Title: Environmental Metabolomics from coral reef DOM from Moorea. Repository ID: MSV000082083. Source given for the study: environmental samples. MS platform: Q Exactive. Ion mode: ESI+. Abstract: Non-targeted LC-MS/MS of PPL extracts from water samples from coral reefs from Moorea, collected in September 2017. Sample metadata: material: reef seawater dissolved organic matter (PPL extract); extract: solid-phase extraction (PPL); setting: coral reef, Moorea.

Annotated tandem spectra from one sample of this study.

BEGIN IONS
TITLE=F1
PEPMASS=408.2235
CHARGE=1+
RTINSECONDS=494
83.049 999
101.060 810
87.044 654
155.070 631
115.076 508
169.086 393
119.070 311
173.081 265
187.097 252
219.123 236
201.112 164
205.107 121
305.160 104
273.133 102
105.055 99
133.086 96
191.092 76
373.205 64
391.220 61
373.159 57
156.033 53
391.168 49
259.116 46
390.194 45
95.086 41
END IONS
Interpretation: Ion C18H34NO9+, likely [M+NH4]+ of C18H30O9; structure open. Class: Carboxylic acids and derivatives.
Peak formulas, by exact mass: m/z 83.049 C5H7O+ | m/z 87.044 C4H7O2+ | m/z 95.086 C7H11+ | m/z 101.060 C5H9O2+ | m/z 105.055 C4H9O3+ | m/z 115.076 C6H11O2+ | m/z 119.070 C5H11O3+ | m/z 133.086 C6H13O3+ | m/z 155.070 C8H11O3+ | m/z 169.086 C9H13O3+ | m/z 173.081 C8H13O4+ | m/z 187.097 C9H15O4+ | m/z 191.092 C8H15O5+ | m/z 201.112 C10H17O4+ | m/z 205.107 C9H17O5+ | m/z 219.123 C10H19O5+ | m/z 273.133 C13H21O6+ | m/z 305.160 C14H25O7+

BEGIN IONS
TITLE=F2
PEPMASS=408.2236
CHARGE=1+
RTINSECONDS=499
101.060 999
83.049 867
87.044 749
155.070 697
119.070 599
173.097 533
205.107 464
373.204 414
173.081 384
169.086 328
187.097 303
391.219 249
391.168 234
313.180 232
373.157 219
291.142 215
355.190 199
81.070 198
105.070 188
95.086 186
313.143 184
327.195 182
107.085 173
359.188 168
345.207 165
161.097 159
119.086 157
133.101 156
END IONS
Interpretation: Ion C18H34NO9+, likely [M+NH4]+ of C18H30O9; structure open. Class: Carboxylic acids and derivatives.
Peak formulas, by exact mass: m/z 81.070 C6H9+ | m/z 83.049 C5H7O+ | m/z 87.044 C4H7O2+ | m/z 95.086 C7H11+ | m/z 101.060 C5H9O2+ | m/z 105.070 C8H9+ | m/z 107.085 C8H11+ | m/z 119.070 C5H11O3+ | m/z 119.086 C9H11+ | m/z 133.101 C10H13+ | m/z 155.070 C8H11O3+ | m/z 161.097 C11H13O+ | m/z 169.086 C9H13O3+ | m/z 173.081 C8H13O4+ | m/z 173.097 C12H13O+ | m/z 187.097 C9H15O4+ | m/z 205.107 C9H17O5+

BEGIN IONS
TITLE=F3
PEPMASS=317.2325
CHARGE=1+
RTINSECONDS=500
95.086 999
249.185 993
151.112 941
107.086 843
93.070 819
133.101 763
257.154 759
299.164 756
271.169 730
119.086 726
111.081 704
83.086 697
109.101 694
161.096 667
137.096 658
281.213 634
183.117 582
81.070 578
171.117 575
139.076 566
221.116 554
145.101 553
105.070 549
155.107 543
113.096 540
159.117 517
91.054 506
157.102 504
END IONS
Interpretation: Composition C17H33O5+; not identified further.
Peak formulas, by exact mass: m/z 81.070 C6H9+ | m/z 83.086 C6H11+ | m/z 91.054 C7H7+ | m/z 93.070 C7H9+ | m/z 95.086 C7H11+ | m/z 105.070 C8H9+ | m/z 107.086 C8H11+ | m/z 109.101 C8H13+ | m/z 111.081 C7H11O+ | m/z 113.096 C7H13O+ | m/z 119.086 C9H11+ | m/z 133.101 C10H13+ | m/z 137.096 C9H13O+ | m/z 139.076 C8H11O2+ | m/z 145.101 C11H13+ | m/z 151.112 C10H15O+ | m/z 155.107 C9H15O2+ | m/z 157.102 C12H13+ | m/z 159.117 C12H15+ | m/z 161.096 C11H13O+ | m/z 171.117 C13H15+ | m/z 249.185 C16H25O2+ (CH8O3 lost)

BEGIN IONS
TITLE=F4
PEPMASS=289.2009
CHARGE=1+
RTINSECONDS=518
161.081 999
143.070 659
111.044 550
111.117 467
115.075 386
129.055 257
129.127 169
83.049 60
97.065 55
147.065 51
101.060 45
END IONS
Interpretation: Ion C15H29O5+, likely [M+H]+ of C15H28O5; structure open.
Chance of each structure for C15H28O5 [M+H]+: O=C(O)CCCCCC(=O)OCCCCCCCCO (in silico), p=0.09 | COC(=O)CCCCC(=O)OCCCCCCCCO (in silico), p=0.06 | other, p=0.85
Peak formulas, by exact mass: m/z 83.049 C5H7O+ | m/z 97.065 C6H9O+ | m/z 101.060 C5H9O2+ | m/z 111.044 C6H7O2+ | m/z 111.117 C8H15+ | m/z 115.075 C6H11O2+ | m/z 129.055 C6H9O3+ | m/z 129.127 C8H17O+ | m/z 143.070 C7H11O3+ | m/z 147.065 C6H11O4+ | m/z 161.081 C7H13O4+

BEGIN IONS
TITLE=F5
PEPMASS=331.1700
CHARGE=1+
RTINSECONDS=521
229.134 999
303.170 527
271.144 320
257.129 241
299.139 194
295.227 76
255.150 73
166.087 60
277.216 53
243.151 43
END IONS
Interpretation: No confident match or formula.

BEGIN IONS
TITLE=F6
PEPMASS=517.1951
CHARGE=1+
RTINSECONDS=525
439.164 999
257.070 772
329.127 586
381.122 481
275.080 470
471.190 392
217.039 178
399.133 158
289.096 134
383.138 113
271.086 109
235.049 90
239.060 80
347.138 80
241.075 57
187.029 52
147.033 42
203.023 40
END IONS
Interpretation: No confident match or formula.

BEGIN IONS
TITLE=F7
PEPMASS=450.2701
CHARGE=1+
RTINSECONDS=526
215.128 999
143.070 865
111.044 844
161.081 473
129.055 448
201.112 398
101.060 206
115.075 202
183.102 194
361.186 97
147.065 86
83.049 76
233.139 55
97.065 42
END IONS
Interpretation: Ion C21H40NO9+, likely [M+NH4]+ of C21H36O9; structure open.
Peak formulas, by exact mass: m/z 83.049 C5H7O+ | m/z 97.065 C6H9O+ | m/z 101.060 C5H9O2+ | m/z 111.044 C6H7O2+ | m/z 115.075 C6H11O2+ | m/z 129.055 C6H9O3+ | m/z 143.070 C7H11O3+ | m/z 147.065 C6H11O4+ | m/z 161.081 C7H13O4+ | m/z 183.102 C10H15O3+ | m/z 201.112 C10H17O4+ | m/z 215.128 C11H19O4+ | m/z 233.139 C11H21O5+ | m/z 361.186 C17H29O8+ (C4H11NO lost)

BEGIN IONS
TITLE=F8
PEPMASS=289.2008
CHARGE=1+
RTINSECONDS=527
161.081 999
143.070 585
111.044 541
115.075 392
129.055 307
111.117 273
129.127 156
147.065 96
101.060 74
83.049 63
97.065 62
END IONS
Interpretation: Ion C15H29O5+, likely [M+H]+ of C15H28O5; structure open.
Chance of each structure for C15H28O5 [M+H]+: O=C(O)CCCCCC(=O)OCCCCCCCCO (in silico), p=0.09 | COC(=O)CCCCC(=O)OCCCCCCCCO (in silico), p=0.06 | other, p=0.85
Peak formulas, by exact mass: m/z 83.049 C5H7O+ | m/z 97.065 C6H9O+ | m/z 101.060 C5H9O2+ | m/z 111.044 C6H7O2+ | m/z 111.117 C8H15+ | m/z 115.075 C6H11O2+ | m/z 129.055 C6H9O3+ | m/z 129.127 C8H17O+ | m/z 143.070 C7H11O3+ | m/z 147.065 C6H11O4+ | m/z 161.081 C7H13O4+

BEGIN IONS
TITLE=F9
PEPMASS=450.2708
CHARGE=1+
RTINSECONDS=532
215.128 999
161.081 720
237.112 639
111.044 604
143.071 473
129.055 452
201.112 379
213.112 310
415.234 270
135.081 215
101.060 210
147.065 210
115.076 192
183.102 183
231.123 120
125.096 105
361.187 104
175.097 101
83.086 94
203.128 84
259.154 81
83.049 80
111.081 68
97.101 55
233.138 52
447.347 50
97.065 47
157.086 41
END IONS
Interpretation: Ion C21H40NO9+, likely [M+NH4]+ of C21H36O9; structure open.
Peak formulas, by exact mass: m/z 83.049 C5H7O+ | m/z 83.086 C6H11+ | m/z 97.065 C6H9O+ | m/z 97.101 C7H13+ | m/z 101.060 C5H9O2+ | m/z 111.044 C6H7O2+ | m/z 111.081 C7H11O+ | m/z 115.076 C6H11O2+ | m/z 125.096 C8H13O+ | m/z 129.055 C6H9O3+ | m/z 135.081 C9H11O+ | m/z 143.071 C7H11O3+ | m/z 147.065 C6H11O4+ | m/z 157.086 C8H13O3+ | m/z 161.081 C7H13O4+ | m/z 175.097 C8H15O4+ | m/z 183.102 C10H15O3+ | m/z 201.112 C10H17O4+ | m/z 203.128 C10H19O4+ | m/z 213.112 C11H17O4+ | m/z 215.128 C11H19O4+ | m/z 231.123 C11H19O5+ | m/z 233.138 C11H21O5+ | m/z 237.112 C13H17O4+ | m/z 259.154 C13H23O5+ | m/z 361.187 C17H29O8+ (C4H11NO lost) | m/z 415.234 C21H35O8+ (H2O + NH3 lost)

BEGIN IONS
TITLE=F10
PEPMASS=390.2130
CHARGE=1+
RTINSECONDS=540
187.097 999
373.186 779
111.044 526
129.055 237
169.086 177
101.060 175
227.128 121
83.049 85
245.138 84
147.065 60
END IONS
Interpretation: Composition C18H32NO8+; not identified further. Class: Carboxylic acids and derivatives.
Peak formulas, by exact mass: m/z 83.049 C5H7O+ | m/z 101.060 C5H9O2+ | m/z 111.044 C6H7O2+ | m/z 129.055 C6H9O3+ | m/z 147.065 C6H11O4+ | m/z 169.086 C9H13O3+ | m/z 187.097 C9H15O4+ | m/z 227.128 C12H19O4+ | m/z 245.138 C12H21O5+ | m/z 373.186 C18H29O8+ (NH3 lost)

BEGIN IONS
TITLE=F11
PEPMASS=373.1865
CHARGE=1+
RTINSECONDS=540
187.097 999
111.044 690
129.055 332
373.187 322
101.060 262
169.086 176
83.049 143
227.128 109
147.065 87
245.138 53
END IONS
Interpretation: Composition C18H29O8+; not identified further.
Peak formulas, by exact mass: m/z 83.049 C5H7O+ | m/z 101.060 C5H9O2+ | m/z 111.044 C6H7O2+ | m/z 129.055 C6H9O3+ | m/z 147.065 C6H11O4+ | m/z 169.086 C9H13O3+ | m/z 187.097 C9H15O4+ | m/z 227.128 C12H19O4+ | m/z 245.138 C12H21O5+ | m/z 373.187 precursor

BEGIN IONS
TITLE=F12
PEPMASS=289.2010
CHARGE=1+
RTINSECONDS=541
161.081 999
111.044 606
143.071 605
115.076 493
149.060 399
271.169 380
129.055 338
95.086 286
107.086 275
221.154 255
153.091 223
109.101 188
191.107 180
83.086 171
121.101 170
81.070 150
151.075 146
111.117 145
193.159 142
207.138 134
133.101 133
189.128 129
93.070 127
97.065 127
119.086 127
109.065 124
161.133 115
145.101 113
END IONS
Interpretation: Ion C15H29O5+, likely [M+H]+ of C15H28O5; structure open.
Peak formulas, by exact mass: m/z 81.070 C6H9+ | m/z 83.086 C6H11+ | m/z 93.070 C7H9+ | m/z 95.086 C7H11+ | m/z 97.065 C6H9O+ | m/z 107.086 C8H11+ | m/z 109.065 C7H9O+ | m/z 109.101 C8H13+ | m/z 111.044 C6H7O2+ | m/z 111.117 C8H15+ | m/z 115.076 C6H11O2+ | m/z 119.086 C9H11+ | m/z 121.101 C9H13+ | m/z 129.055 C6H9O3+ | m/z 133.101 C10H13+ | m/z 143.071 C7H11O3+ | m/z 145.101 C11H13+ | m/z 149.060 C9H9O2+ | m/z 151.075 C9H11O2+ | m/z 153.091 C9H13O2+ | m/z 161.081 C7H13O4+ | m/z 161.133 C12H17+ | m/z 189.128 C13H17O+ | m/z 191.107 C12H15O2+ (C3H14O3 lost) | m/z 193.159 C13H21O+ (C2H8O4 lost) | m/z 207.138 C13H19O2+ (C2H10O3 lost) | m/z 221.154 C14H21O2+ (CH8O3 lost)

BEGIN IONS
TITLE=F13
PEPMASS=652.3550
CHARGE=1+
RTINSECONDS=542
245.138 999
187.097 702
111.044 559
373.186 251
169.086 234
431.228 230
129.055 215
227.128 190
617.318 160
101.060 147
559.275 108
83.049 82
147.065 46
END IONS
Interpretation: Ion C30H54NO14+, likely [M+NH4]+ of C30H50O14; structure open. Class: Carboxylic acids and derivatives.
Peak formulas, by exact mass: m/z 83.049 C5H7O+ | m/z 101.060 C5H9O2+ | m/z 111.044 C6H7O2+ | m/z 129.055 C6H9O3+ | m/z 147.065 C6H11O4+ | m/z 169.086 C9H13O3+ | m/z 187.097 C9H15O4+ | m/z 227.128 C12H19O4+ | m/z 245.138 C12H21O5+ | m/z 373.186 C18H29O8+ | m/z 431.228 C21H35O9+ | m/z 559.275 C27H43O12+ (C3H11NO2 lost) | m/z 617.318 C30H49O13+ (H2O + NH3 lost)

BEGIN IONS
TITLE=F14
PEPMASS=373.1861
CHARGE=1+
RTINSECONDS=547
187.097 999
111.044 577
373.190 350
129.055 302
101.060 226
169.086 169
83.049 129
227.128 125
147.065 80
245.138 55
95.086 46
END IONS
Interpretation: Composition C18H29O8+; not identified further.
Peak formulas, by exact mass: m/z 83.049 C5H7O+ | m/z 95.086 C7H11+ | m/z 101.060 C5H9O2+ | m/z 111.044 C6H7O2+ | m/z 129.055 C6H9O3+ | m/z 147.065 C6H11O4+ | m/z 169.086 C9H13O3+ | m/z 187.097 C9H15O4+ | m/z 227.128 C12H19O4+ | m/z 245.138 C12H21O5+ | m/z 373.190 precursor

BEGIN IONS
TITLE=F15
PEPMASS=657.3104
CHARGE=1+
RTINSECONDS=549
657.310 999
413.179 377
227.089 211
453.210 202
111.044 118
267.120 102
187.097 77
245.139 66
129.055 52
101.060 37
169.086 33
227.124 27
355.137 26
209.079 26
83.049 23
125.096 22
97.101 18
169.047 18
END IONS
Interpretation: Ion C30H50NaO14+, likely [M+Na]+ of C30H50O14; structure open. Class: Carboxylic acids and derivatives.
Peak formulas, by exact mass: m/z 83.049 C5H7O+ | m/z 97.101 C7H13+ | m/z 101.060 C5H9O2+ | m/z 111.044 C6H7O2+ | m/z 125.096 C8H13O+ | m/z 129.055 C6H9O3+ | m/z 169.047 C6H10NaO4+ | m/z 169.086 C9H13O3+ | m/z 187.097 C9H15O4+ | m/z 209.079 C9H14NaO4+ | m/z 227.089 C9H16NaO5+ | m/z 245.139 C12H21O5+ | m/z 267.120 C12H20NaO5+ | m/z 355.137 C15H24NaO8+ | m/z 413.179 C18H30NaO9+ | m/z 453.210 C21H34NaO9+ | m/z 657.310 precursor

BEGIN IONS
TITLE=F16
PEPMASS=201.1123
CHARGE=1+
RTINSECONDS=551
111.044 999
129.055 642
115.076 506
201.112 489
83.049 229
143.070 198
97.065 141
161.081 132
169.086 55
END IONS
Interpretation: Composition C10H17O4+; not identified further.
Peak formulas, by exact mass: m/z 83.049 C5H7O+ | m/z 97.065 C6H9O+ | m/z 111.044 C6H7O2+ (C4H10O2 lost) | m/z 115.076 C6H11O2+ (C4H6O2 lost) | m/z 129.055 C6H9O3+ (C4H8O lost) | m/z 143.070 C7H11O3+ (C3H6O lost) | m/z 161.081 C7H13O4+ (C3H4 lost) | m/z 169.086 C9H13O3+ (CH4O lost) | m/z 201.112 precursor

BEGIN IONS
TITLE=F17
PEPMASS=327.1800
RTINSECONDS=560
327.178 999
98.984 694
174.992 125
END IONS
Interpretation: No annotation.

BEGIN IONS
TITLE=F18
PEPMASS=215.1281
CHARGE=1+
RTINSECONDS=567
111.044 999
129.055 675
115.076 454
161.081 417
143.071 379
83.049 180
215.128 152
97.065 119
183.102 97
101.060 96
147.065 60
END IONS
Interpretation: Composition C11H19O4+; not identified further.
Peak formulas, by exact mass: m/z 83.049 C5H7O+ | m/z 97.065 C6H9O+ | m/z 101.060 C5H9O2+ | m/z 111.044 C6H7O2+ | m/z 115.076 C6H11O2+ | m/z 129.055 C6H9O3+ (C5H10O lost) | m/z 143.071 C7H11O3+ (C4H8O lost) | m/z 147.065 C6H11O4+ (C5H8 lost) | m/z 161.081 C7H13O4+ (C4H6 lost) | m/z 183.102 C10H15O3+ (CH4O lost) | m/z 215.128 precursor

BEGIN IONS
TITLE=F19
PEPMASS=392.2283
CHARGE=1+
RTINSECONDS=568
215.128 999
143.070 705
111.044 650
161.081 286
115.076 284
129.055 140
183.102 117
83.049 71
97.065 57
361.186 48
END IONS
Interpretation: Ion C18H34NO8+, likely [M+NH4]+ of C18H30O8; structure open.
Chance of each structure for C18H30O8 [M+NH4]+: COC(=O)CCCCC(=O)OCCCCOC(=O)CCCCC(=O)OC, p=0.27 | other, p=0.73
Peak formulas, by exact mass: m/z 83.049 C5H7O+ | m/z 97.065 C6H9O+ | m/z 111.044 C6H7O2+ | m/z 115.076 C6H11O2+ | m/z 129.055 C6H9O3+ | m/z 143.070 C7H11O3+ | m/z 161.081 C7H13O4+ | m/z 183.102 C10H15O3+ | m/z 215.128 C11H19O4+ | m/z 361.186 C17H29O8+ (CH5N lost)

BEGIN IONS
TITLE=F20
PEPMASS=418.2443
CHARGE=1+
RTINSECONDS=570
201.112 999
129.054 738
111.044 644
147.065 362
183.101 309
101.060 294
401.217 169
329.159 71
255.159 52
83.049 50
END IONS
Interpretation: Composition C20H36NO8+; not identified further.
Peak formulas, by exact mass: m/z 83.049 C5H7O+ | m/z 101.060 C5H9O2+ | m/z 111.044 C6H7O2+ | m/z 129.054 C6H9O3+ | m/z 147.065 C6H11O4+ | m/z 183.101 C10H15O3+ | m/z 201.112 C10H17O4+ | m/z 255.159 C14H23O4+ | m/z 329.159 C16H25O7+ (C4H11NO lost) | m/z 401.217 C20H33O8+ (NH3 lost)
